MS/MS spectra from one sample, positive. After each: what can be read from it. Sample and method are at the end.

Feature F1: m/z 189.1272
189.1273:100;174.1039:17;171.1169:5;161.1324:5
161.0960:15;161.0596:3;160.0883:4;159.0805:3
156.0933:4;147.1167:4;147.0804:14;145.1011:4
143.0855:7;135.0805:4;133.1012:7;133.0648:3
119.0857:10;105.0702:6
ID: Composition C13H17O+; not identified further. Estimated probability 1.00. RT = 5.7 min.
Fragment ions: 105.0702 C8H9+; 119.0857 C9H11+; 133.0648 C9H9O+; 143.0855 C11H11+; 147.0804 C10H11O+; 147.1167 C11H15+; 156.0933 C12H12+•; 159.0805 C11H11O+; 160.0883 C11H12O+•; 161.0960 C11H13O+; 161.1324 C12H17+; 171.1169 C13H15+; 174.1039 C12H14O+•; 189.1273 C13H17O+ precursor

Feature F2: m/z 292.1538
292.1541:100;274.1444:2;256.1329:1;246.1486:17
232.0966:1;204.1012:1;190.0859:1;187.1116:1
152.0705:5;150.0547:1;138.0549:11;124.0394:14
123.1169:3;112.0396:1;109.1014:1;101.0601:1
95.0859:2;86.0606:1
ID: C16H22NO4+; most likely C16H21NO4 as [M+H]+. No structure assigned. Estimated probability 0.98. RT = 5.7 min.
Fragment ions: 86.0606 C4H8NO+; 95.0859 C7H11+; 101.0601 C5H9O2+; 109.1014 C8H13+; 112.0396 C5H6NO2+; 123.1169 C9H15+; 124.0394 C6H6NO2+; 138.0549 C7H8NO2+; 150.0547 C8H8NO2+; 152.0705 C8H10NO2+; 187.1116 C13H15O+; 190.0859 C11H12NO2+; 232.0966 C13H14NO3+; 246.1486 C15H20NO2+; 256.1329 C16H18NO2+; 274.1444 C16H20NO3+; 292.1541 C16H22NO4+ precursor

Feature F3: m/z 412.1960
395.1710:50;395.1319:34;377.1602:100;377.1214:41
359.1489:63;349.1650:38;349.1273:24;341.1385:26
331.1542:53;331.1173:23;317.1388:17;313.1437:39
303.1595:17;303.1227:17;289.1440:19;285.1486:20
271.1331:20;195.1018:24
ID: C20H30NO8+; most likely C20H26O8 as [M+NH4]+. No structure assigned. Estimated probability 0.95. RT = 5.0 min.
Fragment ions: 195.1018 C11H15O3+; 271.1331 C17H19O3+; 285.1486 C18H21O3+; 289.1440 C17H21O4+; 303.1227 C17H19O5+; 303.1595 C18H23O4+; 313.1437 C19H21O4+; 317.1388 C18H21O5+; 331.1173 C18H19O6+; 331.1542 C19H23O5+; 341.1385 C20H21O5+; 349.1650 C19H25O6+; 359.1489 C20H23O6+; 377.1602 C20H25O7+; 395.1710 C20H27O8+

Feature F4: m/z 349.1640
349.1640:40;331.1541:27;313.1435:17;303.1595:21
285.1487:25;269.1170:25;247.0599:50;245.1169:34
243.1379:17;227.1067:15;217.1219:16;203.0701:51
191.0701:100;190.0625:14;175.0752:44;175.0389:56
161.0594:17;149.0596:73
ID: Composition C19H25O6+; not identified further. Estimated probability 1.00. RT = 5.5 min.
Fragment ions: 149.0596 C9H9O2+; 161.0594 C10H9O2+; 175.0389 C10H7O3+; 175.0752 C11H11O2+; 190.0625 C11H10O3+•; 191.0701 C11H11O3+; 203.0701 C12H11O3+; 217.1219 C14H17O2+; 227.1067 C15H15O2+; 243.1379 C16H19O2+; 245.1169 C15H17O3+; 247.0599 C13H11O5+; 269.1170 C17H17O3+; 285.1487 C18H21O3+; 303.1595 C18H23O4+; 313.1435 C19H21O4+; 331.1541 C19H23O5+; 349.1640 C19H25O6+ precursor

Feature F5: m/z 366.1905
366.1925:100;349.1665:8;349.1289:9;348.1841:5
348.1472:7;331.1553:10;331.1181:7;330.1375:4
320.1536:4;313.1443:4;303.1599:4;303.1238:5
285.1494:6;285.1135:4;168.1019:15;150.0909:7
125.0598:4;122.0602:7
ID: Composition C19H28NO6+; not identified further. Estimated probability 0.98. RT = 4.8 min.
Fragment ions: 125.0598 C7H9O2+; 150.0909 C9H12NO+; 168.1019 C9H14NO2+; 285.1135 C17H17O4+; 285.1494 C18H21O3+; 303.1238 C17H19O5+; 303.1599 C18H23O4+; 313.1443 C19H21O4+; 331.1553 C19H23O5+; 366.1925 C19H28NO6+ precursor

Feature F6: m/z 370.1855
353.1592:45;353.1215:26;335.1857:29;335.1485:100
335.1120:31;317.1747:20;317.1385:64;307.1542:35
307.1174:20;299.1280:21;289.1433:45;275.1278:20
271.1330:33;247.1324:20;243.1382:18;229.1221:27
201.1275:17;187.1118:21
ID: C18H28NO7+; most likely C18H24O7 as [M+NH4]+. No structure assigned. Estimated probability 0.98. RT = 4.9 min.
Fragment ions: 187.1118 C13H15O+; 201.1275 C14H17O+; 229.1221 C15H17O2+; 243.1382 C16H19O2+; 247.1324 C15H19O3+; 271.1330 C17H19O3+; 275.1278 C16H19O4+; 289.1433 C17H21O4+; 299.1280 C18H19O4+; 307.1174 C16H19O6+; 307.1542 C17H23O5+; 317.1385 C18H21O5+; 335.1485 C18H23O6+; 353.1592 C18H25O7+

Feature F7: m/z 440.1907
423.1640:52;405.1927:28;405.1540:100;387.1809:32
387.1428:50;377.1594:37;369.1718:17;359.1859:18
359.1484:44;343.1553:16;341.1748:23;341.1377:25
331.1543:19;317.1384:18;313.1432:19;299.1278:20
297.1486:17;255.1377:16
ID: C21H30NO9+; most likely C21H26O9 as [M+NH4]+. No structure assigned. Estimated probability 0.95. RT = 5.2 min.
Fragment ions: 255.1377 C17H19O2+; 297.1486 C19H21O3+; 299.1278 C18H19O4+; 313.1432 C19H21O4+; 317.1384 C18H21O5+; 331.1543 C19H23O5+; 343.1553 C20H23O5+; 359.1484 C20H23O6+; 377.1594 C20H25O7+; 405.1540 C21H25O8+

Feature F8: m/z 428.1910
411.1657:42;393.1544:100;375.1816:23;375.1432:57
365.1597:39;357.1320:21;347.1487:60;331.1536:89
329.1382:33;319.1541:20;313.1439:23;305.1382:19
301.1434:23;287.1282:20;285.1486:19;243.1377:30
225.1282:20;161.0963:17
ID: C20H30NO9+; most likely C20H26O9 as [M+NH4]+. No structure assigned. Estimated probability 0.97. RT = 5.2 min.
Fragment ions: 161.0963 C11H13O+; 225.1282 C16H17O+; 243.1377 C16H19O2+; 285.1486 C18H21O3+; 287.1282 C17H19O4+; 301.1434 C18H21O4+; 305.1382 C17H21O5+; 313.1439 C19H21O4+; 319.1541 C18H23O5+; 329.1382 C19H21O5+; 331.1536 C19H23O5+; 347.1487 C19H23O6+; 365.1597 C19H25O7+; 375.1432 C20H23O7+; 393.1544 C20H25O8+; 411.1657 C20H27O9+

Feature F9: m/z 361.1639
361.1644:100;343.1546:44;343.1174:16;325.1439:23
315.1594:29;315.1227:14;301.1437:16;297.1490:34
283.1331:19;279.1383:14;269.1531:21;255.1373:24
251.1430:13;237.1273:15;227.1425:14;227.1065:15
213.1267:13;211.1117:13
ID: Composition C20H25O6+; not identified further. Estimated probability 1.00. RT = 5.5 min.
Fragment ions: 211.1117 C15H15O+; 227.1065 C15H15O2+; 227.1425 C16H19O+; 237.1273 C17H17O+; 251.1430 C18H19O+; 269.1531 C18H21O2+; 279.1383 C19H19O2+; 283.1331 C18H19O3+; 297.1490 C19H21O3+; 301.1437 C18H21O4+; 315.1227 C18H19O5+; 315.1594 C19H23O4+; 325.1439 C20H21O4+; 343.1546 C20H23O5+; 361.1644 C20H25O6+ precursor

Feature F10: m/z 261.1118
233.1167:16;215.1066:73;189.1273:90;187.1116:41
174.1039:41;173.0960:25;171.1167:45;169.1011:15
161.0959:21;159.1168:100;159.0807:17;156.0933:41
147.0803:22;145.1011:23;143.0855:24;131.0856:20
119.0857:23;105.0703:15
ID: Composition C15H17O4+; not identified further. Estimated probability 1.00. RT = 5.7 min.
Fragment ions: 105.0703 C8H9+; 119.0857 C9H11+; 131.0856 C10H11+; 143.0855 C11H11+; 147.0803 C10H11O+; 156.0933 C12H12+•; 159.0807 C11H11O+; 159.1168 C12H15+; 161.0959 C11H13O+; 169.1011 C13H13+; 171.1167 C13H15+; 173.0960 C12H13O+; 174.1039 C12H14O+•; 187.1116 C13H15O+; 189.1273 C13H17O+; 215.1066 C14H15O2+; 233.1167 C14H17O3+

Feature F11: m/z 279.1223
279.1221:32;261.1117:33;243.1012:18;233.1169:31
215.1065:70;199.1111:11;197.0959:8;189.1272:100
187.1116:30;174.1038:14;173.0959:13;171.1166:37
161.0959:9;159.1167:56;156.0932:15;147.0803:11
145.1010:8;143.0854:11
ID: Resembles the [M+H]+ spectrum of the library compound (CC1C(=O)OC2C1CCC1(C)C(=O)C(=O)C(O)C(C)C21, m/z 281.1384); the precursor differs by -H2. So [M+H]+ of C15H18O5. Reads as two fewer hydrogens (one more ring or double bond). The scaffold is a hypothesis. RT = 5.7 min.
Fragment ions: 143.0854 C11H11+; 147.0803 C10H11O+; 156.0932 C12H12+•; 159.1167 C12H15+; 161.0959 C11H13O+; 171.1166 C13H15+; 173.0959 C12H13O+; 174.1038 C12H14O+•; 187.1116 C13H15O+; 189.1272 C13H17O+; 197.0959 C14H13O+; 199.1111 C14H15O+; 215.1065 C14H15O2+; 233.1169 C14H17O3+; 243.1012 C15H15O3+; 261.1117 C15H17O4+; 279.1221 C15H19O5+ precursor

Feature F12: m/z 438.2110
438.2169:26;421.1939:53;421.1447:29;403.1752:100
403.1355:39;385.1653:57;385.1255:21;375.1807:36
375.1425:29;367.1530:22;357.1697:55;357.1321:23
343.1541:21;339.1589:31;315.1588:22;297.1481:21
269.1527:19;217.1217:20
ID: C22H32NO8+; most likely C22H28O8 as [M+NH4]+. No structure assigned. Estimated probability 0.94. RT = 5.7 min.
Fragment ions: 217.1217 C14H17O2+; 297.1481 C19H21O3+; 315.1588 C19H23O4+; 339.1589 C21H23O4+; 343.1541 C20H23O5+; 357.1697 C21H25O5+; 375.1807 C21H27O6+; 385.1653 C22H25O6+; 403.1752 C22H27O7+; 438.2169 C22H32NO8+ precursor

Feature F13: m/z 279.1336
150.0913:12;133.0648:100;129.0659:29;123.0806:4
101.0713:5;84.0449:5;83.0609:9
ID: C14H19N2O4+; most likely C14H18N2O4 as [M+H]+. No structure assigned. Likely class: Carboxylic acids and derivatives. Estimated probability 0.98. RT = 5.1 min.
Structure candidates for C14H18N2O4 [M+H]+, most likely first: 6% 5-amino-2-[(3,5-dimethylbenzoyl)amino]-5-oxopentanoic acid, Cc1cc(C)cc(C(=O)NC(CCC(N)=O)C(=O)O)c1 (in silico); 5% 5-amino-2-[(4-ethylbenzoyl)amino]-5-oxopentanoic acid, CCc1ccc(C(=O)NC(CCC(N)=O)C(=O)O)cc1 (in silico); 89% none of these
Fragment ions: 83.0609 C4H7N2+; 84.0449 C4H6NO+; 101.0713 C4H9N2O+; 123.0806 C8H11O+; 129.0659 C5H9N2O2+; 133.0648 C9H9O+; 150.0913 C9H12NO+

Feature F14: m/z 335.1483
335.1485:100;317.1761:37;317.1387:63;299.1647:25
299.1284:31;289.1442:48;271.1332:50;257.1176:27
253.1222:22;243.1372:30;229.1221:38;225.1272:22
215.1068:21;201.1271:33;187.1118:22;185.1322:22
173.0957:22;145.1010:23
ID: Composition C18H23O6+; not identified further. Estimated probability 1.00. RT = 5.3 min.
Fragment ions: 173.0957 C12H13O+; 185.1322 C14H17+; 187.1118 C13H15O+; 201.1271 C14H17O+; 215.1068 C14H15O2+; 225.1272 C16H17O+; 229.1221 C15H17O2+; 253.1222 C17H17O2+; 257.1176 C16H17O3+; 271.1332 C17H19O3+; 289.1442 C17H21O4+; 299.1284 C18H19O4+; 317.1387 C18H21O5+; 335.1485 C18H23O6+ precursor

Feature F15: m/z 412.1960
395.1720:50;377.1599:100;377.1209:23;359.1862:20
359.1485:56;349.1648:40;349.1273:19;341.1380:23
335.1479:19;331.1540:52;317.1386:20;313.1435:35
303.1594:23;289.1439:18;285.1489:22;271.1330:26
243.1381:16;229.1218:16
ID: C20H30NO8+; most likely C20H26O8 as [M+NH4]+. No structure assigned. Estimated probability 0.97. RT = 5.5 min.
Fragment ions: 229.1218 C15H17O2+; 243.1381 C16H19O2+; 271.1330 C17H19O3+; 285.1489 C18H21O3+; 289.1439 C17H21O4+; 303.1594 C18H23O4+; 313.1435 C19H21O4+; 317.1386 C18H21O5+; 331.1540 C19H23O5+; 341.1380 C20H21O5+; 349.1648 C19H25O6+; 359.1485 C20H23O6+; 377.1599 C20H25O7+

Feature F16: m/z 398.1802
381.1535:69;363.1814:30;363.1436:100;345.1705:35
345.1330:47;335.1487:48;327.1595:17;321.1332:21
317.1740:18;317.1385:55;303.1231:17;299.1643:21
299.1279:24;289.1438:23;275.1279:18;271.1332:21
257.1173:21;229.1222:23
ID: C19H28NO8+; most likely C19H24O8 as [M+NH4]+. No structure assigned. Estimated probability 0.97. RT = 5.1 min.
Fragment ions: 229.1222 C15H17O2+; 257.1173 C16H17O3+; 271.1332 C17H19O3+; 275.1279 C16H19O4+; 289.1438 C17H21O4+; 299.1279 C18H19O4+; 303.1231 C17H19O5+; 317.1385 C18H21O5+; 321.1332 C17H21O6+; 335.1487 C18H23O6+; 345.1330 C19H21O6+; 363.1436 C19H23O7+

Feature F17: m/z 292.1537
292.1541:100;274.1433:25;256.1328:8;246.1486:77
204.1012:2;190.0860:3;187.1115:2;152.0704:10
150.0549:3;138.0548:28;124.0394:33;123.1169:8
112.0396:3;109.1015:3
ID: C16H22NO4+; most likely C16H21NO4 as [M+H]+. No structure assigned. Estimated probability 0.98. RT = 5.0 min.
Fragment ions: 112.0396 C5H6NO2+; 123.1169 C9H15+; 124.0394 C6H6NO2+; 138.0548 C7H8NO2+; 152.0704 C8H10NO2+; 246.1486 C15H20NO2+; 256.1328 C16H18NO2+; 274.1433 C16H20NO3+; 292.1541 C16H22NO4+ precursor

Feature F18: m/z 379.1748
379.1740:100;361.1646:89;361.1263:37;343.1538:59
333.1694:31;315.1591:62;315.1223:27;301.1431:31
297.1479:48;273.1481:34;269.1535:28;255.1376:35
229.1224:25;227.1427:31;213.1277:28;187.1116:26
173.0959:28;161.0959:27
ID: Composition C20H27O7+; not identified further. Estimated probability 1.00. RT = 5.5 min.
Fragment ions: 161.0959 C11H13O+; 173.0959 C12H13O+; 187.1116 C13H15O+; 213.1277 C15H17O+; 227.1427 C16H19O+; 229.1224 C15H17O2+; 255.1376 C17H19O2+; 269.1535 C18H21O2+; 273.1481 C17H21O3+; 301.1431 C18H21O4+; 315.1223 C18H19O5+; 315.1591 C19H23O4+; 333.1694 C19H25O5+; 343.1538 C20H23O5+; 361.1646 C20H25O6+; 379.1740 C20H27O7+ precursor

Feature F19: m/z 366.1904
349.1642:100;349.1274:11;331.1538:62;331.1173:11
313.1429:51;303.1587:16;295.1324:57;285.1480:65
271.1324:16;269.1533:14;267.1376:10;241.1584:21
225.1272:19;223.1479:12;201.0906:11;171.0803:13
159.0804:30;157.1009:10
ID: C19H28NO6+; most likely C19H24O6 as [M+NH4]+. No structure assigned. Estimated probability 0.99. RT = 5.3 min.
Structure candidates for C19H24O6 [M+NH4]+, most likely first: 10% C=C(C)C1CC=C2C(=O)OC(CC3(C)CC(=O)C(CC(=O)C1)O3)C2O; 8% Abyssomicin I, CC1CCC(=O)C2=C3OC4(C)C(C)CC3(OC2=O)C(C=CC1O)C4O; 82% none of these
Fragment ions: 157.1009 C12H13+; 159.0804 C11H11O+; 171.0803 C12H11O+; 201.0906 C13H13O2+; 223.1479 C17H19+; 225.1272 C16H17O+; 241.1584 C17H21O+; 267.1376 C18H19O2+; 269.1533 C18H21O2+; 271.1324 C17H19O3+; 285.1480 C18H21O3+; 295.1324 C19H19O3+; 303.1587 C18H23O4+; 331.1538 C19H23O5+; 349.1642 C19H25O6+

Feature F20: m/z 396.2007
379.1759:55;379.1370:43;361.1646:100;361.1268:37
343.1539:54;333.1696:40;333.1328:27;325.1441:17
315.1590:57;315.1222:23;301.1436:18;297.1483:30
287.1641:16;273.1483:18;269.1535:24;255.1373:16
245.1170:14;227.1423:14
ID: C20H30NO7+; most likely C20H26O7 as [M+NH4]+. No structure assigned. Estimated probability 0.97. RT = 5.7 min.
Fragment ions: 245.1170 C15H17O3+; 269.1535 C18H21O2+; 273.1483 C17H21O3+; 287.1641 C18H23O3+; 297.1483 C19H21O3+; 301.1436 C18H21O4+; 315.1590 C19H23O4+; 325.1441 C20H21O4+; 333.1328 C18H21O6+; 333.1696 C19H25O5+; 343.1539 C20H23O5+; 361.1646 C20H25O6+; 379.1759 C20H27O7+

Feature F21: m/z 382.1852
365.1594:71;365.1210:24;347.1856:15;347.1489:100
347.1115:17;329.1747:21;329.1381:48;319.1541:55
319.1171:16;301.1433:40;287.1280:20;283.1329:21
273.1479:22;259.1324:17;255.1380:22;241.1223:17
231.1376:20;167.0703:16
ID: C19H28NO7+; most likely C19H24O7 as [M+NH4]+. No structure assigned. Estimated probability 0.97. RT = 5.1 min.
Fragment ions: 167.0703 C9H11O3+; 231.1376 C15H19O2+; 241.1223 C16H17O2+; 255.1380 C17H19O2+; 259.1324 C16H19O3+; 283.1329 C18H19O3+; 287.1280 C17H19O4+; 301.1433 C18H21O4+; 319.1171 C17H19O6+; 319.1541 C18H23O5+; 329.1381 C19H21O5+; 347.1489 C19H23O6+; 365.1594 C19H25O7+

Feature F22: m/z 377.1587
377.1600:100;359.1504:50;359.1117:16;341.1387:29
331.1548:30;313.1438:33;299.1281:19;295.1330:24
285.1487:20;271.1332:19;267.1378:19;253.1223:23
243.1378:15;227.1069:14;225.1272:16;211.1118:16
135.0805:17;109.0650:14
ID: Composition C20H25O7+; not identified further. Estimated probability 1.00. RT = 4.8 min.
Fragment ions: 109.0650 C7H9O+; 211.1118 C15H15O+; 225.1272 C16H17O+; 227.1069 C15H15O2+; 243.1378 C16H19O2+; 253.1223 C17H17O2+; 267.1378 C18H19O2+; 271.1332 C17H19O3+; 285.1487 C18H21O3+; 295.1330 C19H19O3+; 299.1281 C18H19O4+; 313.1438 C19H21O4+; 331.1548 C19H23O5+; 341.1387 C20H21O5+; 359.1504 C20H23O6+; 377.1600 C20H25O7+ precursor

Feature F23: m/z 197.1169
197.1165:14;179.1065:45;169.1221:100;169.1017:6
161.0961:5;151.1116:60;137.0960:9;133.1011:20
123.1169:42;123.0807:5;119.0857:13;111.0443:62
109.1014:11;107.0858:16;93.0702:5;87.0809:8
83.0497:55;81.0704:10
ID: Composition C11H17O3+; not identified further. Estimated probability 0.99. RT = 5.8 min.
Fragment ions: 81.0704 C6H9+; 83.0497 C5H7O+; 87.0809 C5H11O+; 93.0702 C7H9+; 107.0858 C8H11+; 109.1014 C8H13+; 111.0443 C6H7O2+; 119.0857 C9H11+; 123.0807 C8H11O+; 123.1169 C9H15+; 137.0960 C9H13O+; 151.1116 C10H15O+; 161.0961 C11H13O+; 169.1221 C10H17O2+; 179.1065 C11H15O2+; 197.1165 C11H17O3+ precursor

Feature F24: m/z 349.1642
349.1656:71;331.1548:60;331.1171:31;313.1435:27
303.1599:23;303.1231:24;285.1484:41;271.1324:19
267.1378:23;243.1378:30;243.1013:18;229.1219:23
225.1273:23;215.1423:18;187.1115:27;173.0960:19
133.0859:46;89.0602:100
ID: C19H25O6+; most likely C19H24O6 as [M+H]+. No structure assigned. Estimated probability 0.95. RT = 4.8 min.
Fragment ions: 89.0602 C4H9O2+; 173.0960 C12H13O+; 187.1115 C13H15O+; 225.1273 C16H17O+; 229.1219 C15H17O2+; 243.1013 C15H15O3+; 243.1378 C16H19O2+; 267.1378 C18H19O2+; 271.1324 C17H19O3+; 285.1484 C18H21O3+; 303.1231 C17H19O5+; 303.1599 C18H23O4+; 313.1435 C19H21O4+; 331.1548 C19H23O5+; 349.1656 C19H25O6+ precursor

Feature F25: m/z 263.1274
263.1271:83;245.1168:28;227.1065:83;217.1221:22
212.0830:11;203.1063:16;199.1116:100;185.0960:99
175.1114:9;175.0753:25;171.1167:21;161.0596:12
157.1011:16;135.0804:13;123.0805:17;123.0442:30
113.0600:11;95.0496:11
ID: C15H19O4+; most likely C15H18O4 as [M+H]+. No structure assigned. Estimated probability 0.75. RT = 5.1 min.
Fragment ions: 95.0496 C6H7O+; 113.0600 C6H9O2+; 123.0442 C7H7O2+; 123.0805 C8H11O+; 157.1011 C12H13+; 161.0596 C10H9O2+; 171.1167 C13H15+; 175.0753 C11H11O2+; 175.1114 C12H15O+; 185.0960 C13H13O+; 199.1116 C14H15O+; 203.1063 C13H15O2+; 212.0830 C14H12O2+•; 217.1221 C14H17O2+; 227.1065 C15H15O2+; 245.1168 C15H17O3+; 263.1271 C15H19O4+ precursor

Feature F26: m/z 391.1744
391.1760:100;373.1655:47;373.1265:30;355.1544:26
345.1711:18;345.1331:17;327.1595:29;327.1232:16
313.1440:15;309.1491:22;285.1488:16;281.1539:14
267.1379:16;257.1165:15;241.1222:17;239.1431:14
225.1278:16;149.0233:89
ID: C21H27O7+; most likely C21H26O7 as [M+H]+. No structure assigned. Estimated probability 0.90. RT = 5.1 min.
Fragment ions: 149.0233 C8H5O3+; 225.1278 C16H17O+; 239.1431 C17H19O+; 241.1222 C16H17O2+; 267.1379 C18H19O2+; 281.1539 C19H21O2+; 285.1488 C18H21O3+; 309.1491 C20H21O3+; 313.1440 C19H21O4+; 327.1232 C19H19O5+; 327.1595 C20H23O4+; 345.1331 C19H21O6+; 345.1711 C20H25O5+; 355.1544 C21H23O5+; 373.1655 C21H25O6+; 391.1760 C21H27O7+ precursor

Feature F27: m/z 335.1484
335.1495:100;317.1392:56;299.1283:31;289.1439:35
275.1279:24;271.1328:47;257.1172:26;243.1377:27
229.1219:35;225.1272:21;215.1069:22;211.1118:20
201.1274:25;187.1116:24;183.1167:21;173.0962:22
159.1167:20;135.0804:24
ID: Composition C18H23O6+; not identified further. Estimated probability 1.00. RT = 4.8 min.
Fragment ions: 159.1167 C12H15+; 173.0962 C12H13O+; 183.1167 C14H15+; 187.1116 C13H15O+; 201.1274 C14H17O+; 211.1118 C15H15O+; 215.1069 C14H15O2+; 225.1272 C16H17O+; 229.1219 C15H17O2+; 243.1377 C16H19O2+; 257.1172 C16H17O3+; 271.1328 C17H19O3+; 275.1279 C16H19O4+; 289.1439 C17H21O4+; 299.1283 C18H19O4+; 317.1392 C18H21O5+; 335.1495 C18H23O6+ precursor

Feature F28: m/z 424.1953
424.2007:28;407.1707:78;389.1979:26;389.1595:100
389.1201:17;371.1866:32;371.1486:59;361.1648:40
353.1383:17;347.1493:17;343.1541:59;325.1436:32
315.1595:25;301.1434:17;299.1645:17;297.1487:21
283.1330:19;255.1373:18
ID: C21H30NO8+; most likely C21H26O8 as [M+NH4]+. No structure assigned. Estimated probability 0.92. RT = 5.5 min.
Fragment ions: 283.1330 C18H19O3+; 297.1487 C19H21O3+; 299.1645 C19H23O3+; 301.1434 C18H21O4+; 315.1595 C19H23O4+; 325.1436 C20H21O4+; 343.1541 C20H23O5+; 347.1493 C19H23O6+; 353.1383 C21H21O5+; 361.1648 C20H25O6+; 371.1486 C21H23O6+; 389.1595 C21H25O7+; 407.1707 C21H27O8+; 424.2007 C21H30NO8+ precursor

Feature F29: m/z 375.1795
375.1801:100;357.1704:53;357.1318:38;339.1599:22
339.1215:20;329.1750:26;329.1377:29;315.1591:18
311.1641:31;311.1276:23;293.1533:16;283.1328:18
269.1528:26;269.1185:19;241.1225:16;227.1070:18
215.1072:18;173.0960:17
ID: Composition C21H27O6+; not identified further. Estimated probability 1.00. RT = 5.7 min.
Fragment ions: 173.0960 C12H13O+; 215.1072 C14H15O2+; 227.1070 C15H15O2+; 241.1225 C16H17O2+; 269.1185 C17H17O3+; 283.1328 C18H19O3+; 293.1533 C20H21O2+; 311.1276 C19H19O4+; 311.1641 C20H23O3+; 315.1591 C19H23O4+; 329.1750 C20H25O4+; 339.1599 C21H23O4+; 357.1704 C21H25O5+; 375.1801 C21H27O6+ precursor

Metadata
Source given for the study: environmental samples
Instrument: Q Exactive
Study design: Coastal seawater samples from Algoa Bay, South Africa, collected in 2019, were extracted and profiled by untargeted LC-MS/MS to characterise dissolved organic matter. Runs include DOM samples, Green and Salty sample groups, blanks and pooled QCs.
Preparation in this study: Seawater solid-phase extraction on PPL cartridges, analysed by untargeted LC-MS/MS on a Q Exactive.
This injection: extract: PPL solid-phase extraction; material: coastal sea water DOM
Dataset: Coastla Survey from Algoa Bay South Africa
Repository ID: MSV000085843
